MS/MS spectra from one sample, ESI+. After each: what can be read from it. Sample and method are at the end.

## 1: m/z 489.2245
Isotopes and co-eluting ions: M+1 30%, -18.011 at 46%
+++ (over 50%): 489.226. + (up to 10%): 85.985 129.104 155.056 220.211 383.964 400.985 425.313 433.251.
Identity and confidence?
No annotation. RT = 5.5 min Energy setting: 23.

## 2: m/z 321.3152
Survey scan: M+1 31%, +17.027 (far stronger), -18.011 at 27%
+++ (over 50%): 321.315 [precursor]. ++ (10 to 50%): 303.304 [C22H39+]. + (up to 10%): 57.033 [C3H5O+] 57.070 [C4H9+] 69.070 [C5H9+] 81.070 [C6H9+] 83.086 [C6H11+] 95.085 [C7H11+] 97.101 [C7H13+] 109.101 [C8H13+] 111.117 [C8H15+] 121.101 [C9H13+] 135.117 [C10H15+] 149.132 [C11H17+].
What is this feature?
Composition C22H41O+; not identified further. (p = 1.00). RT = 5.9 min Energy setting: 23.

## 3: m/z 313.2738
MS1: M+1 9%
+++ (over 50%): 313.273 [precursor]. + (up to 10%): 57.034 [C3H5O+] 57.070 [C4H9+] 71.085 [C5H11+] 83.086 [C6H11+] 85.101 [C6H13+] 95.085 [C7H11+] 104.081 104.096 221.225 240.120 257.247 [C16H33O2+] 299.062.
Annotation?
Composition C19H37O3+; not identified further. (p = 0.97). RT = 5.3 min Energy setting: 23.

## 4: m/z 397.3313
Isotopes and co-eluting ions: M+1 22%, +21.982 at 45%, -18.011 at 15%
+++ (over 50%): 397.331 [precursor]. ++ (10 to 50%): 127.112 [C8H15O+]. + (up to 10%): 57.070 [C4H9+] 81.070 [C6H9+] 85.101 [C6H13+] 109.101 [C8H13+] 144.025 155.143 [C10H19O+] 221.773 274.707 329.242 389.388.
Annotation?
Composition C24H45O4+; not identified further. May be an in-source fragment. (p = 0.99). RT = 5.9 min Energy setting: 23.

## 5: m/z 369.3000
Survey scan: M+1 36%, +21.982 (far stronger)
+++ (over 50%): 369.300 [precursor]. ++ (10 to 50%): 57.070 [C4H9+] 127.112 [C8H15O+]. + (up to 10%): 50.026 64.006 76.080 81.070 [C6H9+] 99.080 [C6H11O+] 109.101 [C8H13+] 145.122 [C8H17O2+] 147.943 165.094 219.805 327.077.
What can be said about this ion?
Composition C22H41O4+; not identified further. May be an in-source fragment. (p = 1.00). RT = 5.9 min Energy setting: 23.

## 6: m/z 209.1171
+++ (over 50%): 135.080 [C9H11O+] 209.117 [precursor]. ++ (10 to 50%): 149.023.
Best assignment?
Composition C12H17O3+; not identified further. (p = 0.99). RT = 5.9 min Energy setting: 23.

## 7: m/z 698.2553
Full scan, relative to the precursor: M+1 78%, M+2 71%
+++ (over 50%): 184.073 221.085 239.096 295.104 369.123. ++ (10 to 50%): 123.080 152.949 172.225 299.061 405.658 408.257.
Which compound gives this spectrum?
Not annotated. RT = 5.5 min Energy setting: 23.

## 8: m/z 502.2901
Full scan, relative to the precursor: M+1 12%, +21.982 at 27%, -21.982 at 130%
+++ (over 50%): 459.247 [C21H41NaO7P+] 502.290 [precursor]. ++ (10 to 50%): 164.008 [C2H8NNaO4P+] 299.061 339.289 [C21H39O3+] 441.237 [C21H39NaO6P+]. + (up to 10%): 83.024 131.106 195.006 216.773 415.036.
What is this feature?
Level 3: C23H46NO7P | [M+Na]+ | LPE 18:1 or isomer. RT = 4.8 min Energy setting: 23.

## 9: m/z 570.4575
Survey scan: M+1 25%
+++ (over 50%): 89.060 [C4H9O2+] 133.086 [C6H13O3+] 371.227 [C16H35O9+]. ++ (10 to 50%): 65.940 115.145 177.112 [C8H17O4+] 191.908 570.459 [precursor].
Which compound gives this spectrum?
C29H64NO9+; most likely C29H60O9 as [M+NH4]+. No structure assigned. (p = 0.90). RT = 4.8 min Energy setting: 23.
Possible structures for C29H60O9 [M+NH4]+ (probability): CCCCCCCCCCCC(C)OCCOCCOCCOCCOCCOCCOCCOCCO, p=23% | CCCCCCCCCCCCCOCCOCCOCCOCCOCCOCCOCCOCCO, p=6% | CCCCCCC(CCCCCC)OCCOCCOCCOCCOCCOCCOCCOCCO (in silico), p=3% | none of these, p=68%

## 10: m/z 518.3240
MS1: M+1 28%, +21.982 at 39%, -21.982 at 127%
+++ (over 50%): 377.305 [C24H41O3+]. ++ (10 to 50%): 475.213 518.323 [precursor]. + (up to 10%): 55.890 80.972 98.990 104.107 184.074 239.773 253.124 318.089 378.308 457.202 459.248.
Which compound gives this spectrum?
[M+H]+ of LPE 21:3, C26H48NO7P (rule-based lipid annotation). RT = 4.7 min Energy setting: 23.

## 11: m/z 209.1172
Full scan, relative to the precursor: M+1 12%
+++ (over 50%): 135.080 [C9H11O+] 209.117 [precursor]. + (up to 10%): 149.024 174.987.
What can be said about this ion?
Composition C12H17O3+; not identified further. (p = 0.95). RT = 4.6 min Energy setting: 23.

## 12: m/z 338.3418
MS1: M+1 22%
+++ (over 50%): 338.342 [precursor]. ++ (10 to 50%): 321.315 [C22H41O+]. + (up to 10%): 83.086 [C6H11+] 95.085 [C7H11+] 97.101 [C7H13+] 109.101 [C8H13+] 111.117 [C8H15+] 114.091 [C6H12NO+] 123.117 [C9H15+] 128.107 [C7H14NO+] 135.117 [C10H15+] 212.200 [C13H26NO+] 268.263 [C17H34NO+] 303.305 [C22H39+].
What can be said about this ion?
Composition C22H44NO+; not identified further. (p = 1.00). RT = 5.9 min Energy setting: 23.

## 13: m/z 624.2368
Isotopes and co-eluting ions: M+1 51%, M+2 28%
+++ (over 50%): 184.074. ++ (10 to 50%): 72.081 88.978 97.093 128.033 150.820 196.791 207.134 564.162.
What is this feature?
Not annotated. RT = 4.5 min Energy setting: 23.

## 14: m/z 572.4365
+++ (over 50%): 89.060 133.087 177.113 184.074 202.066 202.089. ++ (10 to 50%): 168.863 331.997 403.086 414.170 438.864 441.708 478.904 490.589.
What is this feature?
Not annotated. RT = 4.6 min Energy setting: 23.

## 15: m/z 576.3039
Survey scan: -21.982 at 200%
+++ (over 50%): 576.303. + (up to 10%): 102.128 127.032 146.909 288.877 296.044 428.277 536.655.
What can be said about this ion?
No confident match or formula. RT = 5.1 min Energy setting: 23.

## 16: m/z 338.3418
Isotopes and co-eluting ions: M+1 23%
+++ (over 50%): 338.342 [precursor]. ++ (10 to 50%): 321.314 [C22H41O+]. + (up to 10%): 60.929 96.079 111.117 [C8H15+] 163.096 163.149 265.890 303.304 [C22H39+].
Annotation?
Composition C22H44NO+; not identified further. (p = 0.99). RT = 5.4 min Energy setting: 23.

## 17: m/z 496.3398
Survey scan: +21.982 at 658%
+++ (over 50%): 184.073 [C5H15NO4P+] 496.337 [precursor]. ++ (10 to 50%): 104.107 [C5H14NO+] 283.175. + (up to 10%): 144.172.
Which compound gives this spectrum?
Composition C24H51NO7P+; not identified further. May be an in-source fragment. (p = 1.00). RT = 4.8 min Energy setting: 23.

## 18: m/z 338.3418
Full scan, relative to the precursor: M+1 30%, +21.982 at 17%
+++ (over 50%): 338.342 [precursor]. ++ (10 to 50%): 321.315 [C22H41O+]. + (up to 10%): 111.117 [C8H15+] 228.953 303.304 [C22H39+].
What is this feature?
Composition C22H44NO+; not identified further. (p = 1.00). RT = 5.1 min Energy setting: 23.

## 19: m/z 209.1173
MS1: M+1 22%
+++ (over 50%): 135.080 [C9H11O+] 209.117 [precursor]. ++ (10 to 50%): 149.023.
Which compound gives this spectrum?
Composition C12H17O3+; not identified further. (p = 0.97). RT = 5.7 min Energy setting: 23.

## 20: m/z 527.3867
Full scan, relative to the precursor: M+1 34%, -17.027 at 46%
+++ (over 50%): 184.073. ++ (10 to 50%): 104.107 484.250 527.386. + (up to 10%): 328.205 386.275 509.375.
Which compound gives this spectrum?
Not annotated. RT = 4.7 min Energy setting: 23.

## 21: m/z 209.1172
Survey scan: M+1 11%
+++ (over 50%): 135.080 [C9H11O+] 209.117 [precursor]. + (up to 10%): 149.023.
Identity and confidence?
Composition C12H17O3+; not identified further. (p = 0.96). RT = 5.5 min Energy setting: 23.

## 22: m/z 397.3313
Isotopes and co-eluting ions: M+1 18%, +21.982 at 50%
+++ (over 50%): 397.332 [precursor]. ++ (10 to 50%): 57.070 [C4H9+] 127.112 [C8H15O+] 155.143 [C10H19O+]. + (up to 10%): 81.070 [C6H9+] 95.085 [C7H11+] 109.101 [C8H13+] 163.826 186.125 202.066 364.834.
Identity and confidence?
Composition C24H45O4+; not identified further. (p = 0.99). RT = 5.7 min Energy setting: 23.

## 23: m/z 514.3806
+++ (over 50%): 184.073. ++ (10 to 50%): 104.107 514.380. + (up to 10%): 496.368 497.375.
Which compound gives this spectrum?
Unknown. RT = 4.8 min Energy setting: 23.

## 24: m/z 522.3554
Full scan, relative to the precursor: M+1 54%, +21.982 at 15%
+++ (over 50%): 184.073 [C5H15NO4P+] 522.355 [precursor]. ++ (10 to 50%): 104.107 [C5H14NO+] 504.345 [C26H51NO6P+]. + (up to 10%): 86.096.
What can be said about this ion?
Level 3: LPC 18:1 | C26H52NO7P | [M+H]+. RT = 4.8 min Energy setting: 23.

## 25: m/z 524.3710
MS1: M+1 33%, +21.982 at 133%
+++ (over 50%): 524.370 [precursor]. ++ (10 to 50%): 104.107 [C5H14NO+] 184.073 [C5H15NO4P+]. + (up to 10%): 85.903 105.917 105.979 107.146 114.947 165.963 229.925 280.199 410.264 450.247 506.361 [C26H53NO6P+].
Identity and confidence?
Fragments are those of a lysophosphatidylcholine. Mass fits LPC 18:0, C26H54NO7P, as [M+H]+. RT = 5.3 min Energy setting: 23.

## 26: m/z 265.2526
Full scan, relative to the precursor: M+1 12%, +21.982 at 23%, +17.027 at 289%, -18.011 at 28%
+++ (over 50%): 265.253 [precursor]. ++ (10 to 50%): 247.242 [C18H31+]. + (up to 10%): 81.070 [C6H9+] 85.874 95.086 [C7H11+] 96.942 97.101 [C7H13+] 110.917 121.101 [C9H13+] 135.117 [C10H15+] 149.132 [C11H17+] 154.112 202.065 248.198.
What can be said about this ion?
Composition C18H33O+; not identified further. (p = 1.00). RT = 5.4 min Energy setting: 23.

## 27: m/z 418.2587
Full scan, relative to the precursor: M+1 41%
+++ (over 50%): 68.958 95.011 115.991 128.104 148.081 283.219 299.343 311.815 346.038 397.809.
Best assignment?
Unassigned. RT = 4.9 min Energy setting: 23.

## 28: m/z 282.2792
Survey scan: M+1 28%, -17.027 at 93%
+++ (over 50%): 282.279 [precursor]. ++ (10 to 50%): 247.242 [C18H31+] 265.253 [C18H33O+]. + (up to 10%): 59.893 161.161.
Which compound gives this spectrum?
Composition C18H36NO+; not identified further. (p = 0.99). RT = 5.5 min Energy setting: 23.

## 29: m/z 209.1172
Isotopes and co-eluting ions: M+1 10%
+++ (over 50%): 135.080 [C9H11O+] 209.117 [precursor].
What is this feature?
Composition C12H17O3+; not identified further. (p = 0.99). RT = 5.3 min Energy setting: 23.

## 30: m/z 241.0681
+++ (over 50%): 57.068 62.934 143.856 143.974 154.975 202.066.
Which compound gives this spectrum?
No confident match or formula. RT = 4.6 min Energy setting: 23.

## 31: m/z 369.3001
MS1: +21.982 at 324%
+++ (over 50%): 369.300 [precursor]. ++ (10 to 50%): 57.070 [C4H9+] 127.112 [C8H15O+]. + (up to 10%): 54.009 81.070 [C6H9+] 84.923 97.918 99.081 [C6H11O+] 179.161 192.056 327.078 343.905.
Best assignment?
Composition C22H41O4+; not identified further. (p = 0.98). RT = 4.8 min Energy setting: 23.

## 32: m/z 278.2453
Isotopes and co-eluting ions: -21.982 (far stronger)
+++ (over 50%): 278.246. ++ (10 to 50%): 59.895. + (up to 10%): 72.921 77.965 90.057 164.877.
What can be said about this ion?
No annotation. RT = 4.9 min Energy setting: 23.

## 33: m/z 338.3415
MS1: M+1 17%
+++ (over 50%): 338.342 [precursor]. ++ (10 to 50%): 321.315 [C22H41O+]. + (up to 10%): 60.909 60.950 97.101 [C7H13+] 100.017 271.812 303.305 [C22H39+].
Identity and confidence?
Composition C22H44NO+; not identified further. (p = 0.98). RT = 5.2 min Energy setting: 23.

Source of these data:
Organism or sample type: Homo sapiens
Mass spectrometer: Thermo Orbitrap Exploris 240
Strain: HFF-hTERT fibroblasts
Material: cultured fibroblast cells
Time: 72 hours post infection
Treatment: mock infection
Sample: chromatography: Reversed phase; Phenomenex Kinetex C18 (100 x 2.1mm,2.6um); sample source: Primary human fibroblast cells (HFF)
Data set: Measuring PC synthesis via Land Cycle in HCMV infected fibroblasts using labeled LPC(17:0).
